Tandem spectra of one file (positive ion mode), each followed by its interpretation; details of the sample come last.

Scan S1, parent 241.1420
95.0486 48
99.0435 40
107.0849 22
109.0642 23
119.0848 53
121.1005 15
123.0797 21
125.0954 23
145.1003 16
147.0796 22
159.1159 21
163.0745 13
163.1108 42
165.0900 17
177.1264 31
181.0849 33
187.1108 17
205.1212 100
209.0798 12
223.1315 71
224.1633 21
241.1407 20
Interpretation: The ion is C13H21O4+. Estimated probability 1.00. RT 5.0 min.
Assigned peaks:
  241.1407: C13H21O4+ (precursor)
  223.1315: C13H19O3+ (loss of H2O)
  205.1212: C13H17O2+ (loss of 2 H2O)
  187.1108: C13H15O+ (loss of 3 H2O)
  181.0849: C10H13O3+ (loss of C3H8O)
  177.1264: C12H17O+ (loss of CH2O2 + H2O)
  165.0900: C10H13O2+ (loss of C3H8O2)
  163.1108: C11H15O+ (loss of C2H6O3)
  163.0745: C10H11O2+ (loss of C3H10O2)
  159.1159: C12H15+ (loss of CH6O4)
  147.0796: C10H11O+ (loss of C3H10O3)
  145.1003: C11H13+ (loss of C2H8O4)
  125.0954: C8H13O+
  123.0797: C8H11O+
  121.1005: C9H13+
  119.0848: C9H11+
  109.0642: C7H9O+
  107.0849: C8H11+
  99.0435: C5H7O2+
  95.0486: C6H7O+

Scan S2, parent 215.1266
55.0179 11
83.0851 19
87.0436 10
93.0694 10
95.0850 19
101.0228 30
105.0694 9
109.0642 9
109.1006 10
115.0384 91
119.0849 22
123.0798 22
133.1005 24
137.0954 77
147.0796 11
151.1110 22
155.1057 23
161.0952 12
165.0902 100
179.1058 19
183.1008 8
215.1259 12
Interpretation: The ion is C11H19O4+. Estimated probability 1.00. RT 5.0 min.
Assigned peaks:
  215.1259: C11H19O4+ (precursor)
  183.1008: C10H15O3+ (loss of CH4O)
  179.1058: C11H15O2+ (loss of 2 H2O)
  165.0902: C10H13O2+ (loss of CH6O2)
  161.0952: C11H13O+ (loss of 3 H2O)
  155.1057: C9H15O2+ (loss of C2H4O2)
  151.1110: C10H15O+ (loss of CH2O2 + H2O)
  147.0796: C10H11O+ (loss of CH8O3)
  137.0954: C9H13O+ (loss of C2H6O3)
  133.1005: C10H13+ (loss of CH6O4)
  123.0798: C8H11O+ (loss of C3H8O3)
  119.0849: C9H11+ (loss of C2H8O4)
  115.0384: C5H7O3+
  109.1006: C8H13+
  109.0642: C7H9O+
  105.0694: C8H9+
  101.0228: C4H5O3+
  95.0850: C7H11+
  93.0694: C7H9+
  87.0436: C4H7O2+
  83.0851: C6H11+
  55.0179: C3H3O+

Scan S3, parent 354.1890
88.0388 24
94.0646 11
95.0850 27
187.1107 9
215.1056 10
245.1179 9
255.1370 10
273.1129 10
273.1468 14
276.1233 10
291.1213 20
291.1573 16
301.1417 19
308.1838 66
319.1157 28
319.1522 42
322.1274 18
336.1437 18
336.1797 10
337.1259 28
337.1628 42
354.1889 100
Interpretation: The ion is C18H28NO6+. Estimated probability 1.00. RT 5.0 min.
Assigned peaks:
  354.1889: C18H28NO6+ (precursor)
  337.1628: C18H25O6+ (loss of NH3)
  336.1797: C18H26NO5+ (loss of H2O)
  319.1522: C18H23O5+ (loss of H2O + NH3)
  308.1838: C17H26NO4+ (loss of CH2O2)
  301.1417: C18H21O4+ (loss of 2 H2O + NH3)
  291.1573: C17H23O4+ (loss of CH5NO2)
  291.1213: C16H19O5+ (loss of C2H9NO)
  273.1468: C17H21O3+ (loss of CH7NO3)
  255.1370: C17H19O2+ (loss of CH9NO4)
  187.1107: C13H15O+
  95.0850: C7H11+
  94.0646: C6H8N+
  88.0388: C3H6NO2+

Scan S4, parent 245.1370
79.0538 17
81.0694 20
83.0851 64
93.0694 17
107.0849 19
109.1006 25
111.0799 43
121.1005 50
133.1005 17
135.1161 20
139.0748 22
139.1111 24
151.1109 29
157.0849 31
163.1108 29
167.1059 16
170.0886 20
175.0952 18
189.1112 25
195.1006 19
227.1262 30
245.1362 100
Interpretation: The ion is C12H21O5+. Another ion of the same compound would help confirm this. Estimated probability 0.98. RT 5.0 min.
Assigned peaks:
  245.1362: C12H21O5+ (precursor)
  227.1262: C12H19O4+ (loss of H2O)
  195.1006: C11H15O3+ (loss of CH6O2)
  189.1112: C9H17O4+ (loss of C3H4O)
  175.0952: C8H15O4+ (loss of C4H6O)
  167.1059: C10H15O2+ (loss of C2H6O3)
  163.1108: C11H15O+ (loss of CH6O4)
  157.0849: C8H13O3+ (loss of C4H8O2)
  151.1109: C10H15O+ (loss of C2H6O4)
  139.1111: C9H15O+
  139.0748: C8H11O2+
  135.1161: C10H15+
  133.1005: C10H13+
  121.1005: C9H13+
  111.0799: C7H11O+
  109.1006: C8H13+
  107.0849: C8H11+
  93.0694: C7H9+
  83.0851: C6H11+
  81.0694: C6H9+
  79.0538: C6H7+

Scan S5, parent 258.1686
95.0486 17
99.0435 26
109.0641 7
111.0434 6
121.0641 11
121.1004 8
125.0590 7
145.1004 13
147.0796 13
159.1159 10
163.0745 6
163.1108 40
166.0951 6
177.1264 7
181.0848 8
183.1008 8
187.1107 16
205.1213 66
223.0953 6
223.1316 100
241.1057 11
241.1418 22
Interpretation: The ion is C13H24NO4+. Estimated probability 1.00. RT 5.0 min.
Assigned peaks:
  241.1418: C13H21O4+ (loss of NH3)
  223.1316: C13H19O3+ (loss of H2O + NH3)
  205.1213: C13H17O2+ (loss of 2 H2O + NH3)
  187.1107: C13H15O+ (loss of H9NO3)
  183.1008: C10H15O3+ (loss of C3H9NO)
  181.0848: C10H13O3+ (loss of C3H11NO)
  177.1264: C12H17O+ (loss of CH7NO3)
  163.1108: C11H15O+ (loss of C2H9NO3)
  163.0745: C10H11O2+ (loss of C3H13NO2)
  159.1159: C12H15+ (loss of CH9NO4)
  147.0796: C10H11O+
  145.1004: C11H13+
  125.0590: C7H9O2+
  121.1004: C9H13+
  121.0641: C8H9O+
  111.0434: C6H7O2+
  109.0641: C7H9O+
  99.0435: C5H7O2+
  95.0486: C6H7O+

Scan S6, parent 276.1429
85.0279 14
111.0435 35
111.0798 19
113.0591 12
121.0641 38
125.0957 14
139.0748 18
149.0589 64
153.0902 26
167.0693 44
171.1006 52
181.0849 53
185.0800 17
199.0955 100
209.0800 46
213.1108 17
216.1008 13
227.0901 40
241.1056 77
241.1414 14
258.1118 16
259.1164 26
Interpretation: The ion is C12H22NO6+. Estimated probability 1.00. RT 5.0 min.
Assigned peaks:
  259.1164: C12H19O6+ (loss of NH3)
  241.1056: C12H17O5+ (loss of H2O + NH3)
  227.0901: C11H15O5+ (loss of CH7NO)
  213.1108: C11H17O4+ (loss of CH5NO2)
  209.0800: C11H13O4+ (loss of CH9NO2)
  199.0955: C10H15O4+ (loss of C2H7NO2)
  185.0800: C9H13O4+ (loss of C3H9NO2)
  181.0849: C10H13O3+ (loss of C2H9NO3)
  171.1006: C9H15O3+
  167.0693: C9H11O3+
  153.0902: C9H13O2+
  149.0589: C9H9O2+
  139.0748: C8H11O2+
  125.0957: C8H13O+
  121.0641: C8H9O+
  113.0591: C6H9O2+
  111.0798: C7H11O+
  111.0435: C6H7O2+
  85.0279: C4H5O2+

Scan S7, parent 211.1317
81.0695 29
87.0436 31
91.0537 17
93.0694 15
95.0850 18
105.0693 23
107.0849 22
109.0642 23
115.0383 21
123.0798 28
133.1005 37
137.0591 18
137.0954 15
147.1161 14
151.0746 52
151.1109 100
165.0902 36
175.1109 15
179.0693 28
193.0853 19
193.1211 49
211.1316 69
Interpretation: The ion is C12H19O3+. Estimated probability 1.00. RT 5.0 min.
Assigned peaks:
  211.1316: C12H19O3+ (precursor)
  193.1211: C12H17O2+ (loss of H2O)
  175.1109: C12H15O+ (loss of 2 H2O)
  165.0902: C10H13O2+ (loss of C2H6O)
  151.1109: C10H15O+ (loss of C2H4O2)
  151.0746: C9H11O2+ (loss of C3H8O)
  147.1161: C11H15+ (loss of CH2O2 + H2O)
  137.0954: C9H13O+ (loss of C3H6O2)
  137.0591: C8H9O2+ (loss of C4H10O)
  133.1005: C10H13+ (loss of C2H6O3)
  123.0798: C8H11O+ (loss of C4H8O2)
  115.0383: C5H7O3+ (loss of C7H12)
  109.0642: C7H9O+
  107.0849: C8H11+
  105.0693: C8H9+
  95.0850: C7H11+
  93.0694: C7H9+
  91.0537: C7H7+
  87.0436: C4H7O2+
  81.0695: C6H9+

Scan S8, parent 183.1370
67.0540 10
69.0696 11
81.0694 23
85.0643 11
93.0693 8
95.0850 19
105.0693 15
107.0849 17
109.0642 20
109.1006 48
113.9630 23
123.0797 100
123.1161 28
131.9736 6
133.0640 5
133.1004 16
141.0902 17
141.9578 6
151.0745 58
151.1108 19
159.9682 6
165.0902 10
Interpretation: The ion is C11H19O2+. Estimated probability 1.00. RT 5.0 min.
Assigned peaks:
  151.1108: C10H15O+ (loss of CH4O)
  141.0902: C8H13O2+ (loss of C3H6)
  133.1004: C10H13+ (loss of CH6O2)
  123.1161: C9H15+ (loss of C2H4O2)
  123.0797: C8H11O+ (loss of C3H8O)
  109.1006: C8H13+ (loss of C3H6O2)
  109.0642: C7H9O+ (loss of C4H10O)
  107.0849: C8H11+ (loss of C3H8O2)
  105.0693: C8H9+ (loss of C3H10O2)
  95.0850: C7H11+ (loss of C4H8O2)
  93.0693: C7H9+ (loss of C4H10O2)
  85.0643: C5H9O+ (loss of C6H10O)
  81.0694: C6H9+
  69.0696: C5H9+
  67.0540: C5H7+

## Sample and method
Source given for the study: environmental samples
Study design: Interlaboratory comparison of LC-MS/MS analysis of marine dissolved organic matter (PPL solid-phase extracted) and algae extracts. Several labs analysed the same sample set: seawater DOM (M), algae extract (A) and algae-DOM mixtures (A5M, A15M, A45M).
Method: laboratory 30
Material: algae extract 45% in marine DOM
Extract: PPL solid-phase extraction
Dataset: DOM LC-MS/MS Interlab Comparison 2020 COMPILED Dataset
